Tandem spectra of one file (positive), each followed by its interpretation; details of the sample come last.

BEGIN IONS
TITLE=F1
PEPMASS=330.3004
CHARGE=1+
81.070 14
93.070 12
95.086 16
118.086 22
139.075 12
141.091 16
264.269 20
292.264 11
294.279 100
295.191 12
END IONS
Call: Composition C19H40NO3+; not identified further. Elutes at 560 s.
Peaks: 81.070 = C6H9+ | 93.070 = C7H9+ | 95.086 = C7H11+ | 118.086 = C5H12NO2+ | 139.075 = C8H11O2+ | 141.091 = C8H13O2+ | 264.269 = C18H34N+ loss of CH6O3 | 294.279 = C19H36NO+ loss of 2 H2O

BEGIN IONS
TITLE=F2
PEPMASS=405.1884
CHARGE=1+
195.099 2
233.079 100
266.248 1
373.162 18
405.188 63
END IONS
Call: Composition C20H30NaO7+; not identified further. Elutes at 561 s.
Peaks: 233.079 = C11H14NaO4+ | 373.162 = C19H26NaO6+ loss of CH4O | 405.188 = C20H30NaO7+ (precursor)

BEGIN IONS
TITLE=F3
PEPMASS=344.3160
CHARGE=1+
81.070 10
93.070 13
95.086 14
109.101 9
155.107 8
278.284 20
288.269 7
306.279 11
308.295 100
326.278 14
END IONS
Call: Ion C20H42NO3+, likely [M+H]+ of C20H41NO3; structure open. Elutes at 577 s.
Peaks: 81.070 = C6H9+ | 93.070 = C7H9+ | 95.086 = C7H11+ | 109.101 = C8H13+ | 155.107 = C9H15O2+ | 278.284 = C19H36N+ loss of CH6O3 | 308.295 = C20H38NO+ loss of 2 H2O

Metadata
Source given for the study: environmental samples
Instrument: Q Exactive
Study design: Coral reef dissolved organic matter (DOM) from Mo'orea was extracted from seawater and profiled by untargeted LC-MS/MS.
Method: Q Exactive LC-MS/MS, PPL extract
Material: seawater DOM (PPL extract)
Setting: coral reef, Mo'orea
Dataset: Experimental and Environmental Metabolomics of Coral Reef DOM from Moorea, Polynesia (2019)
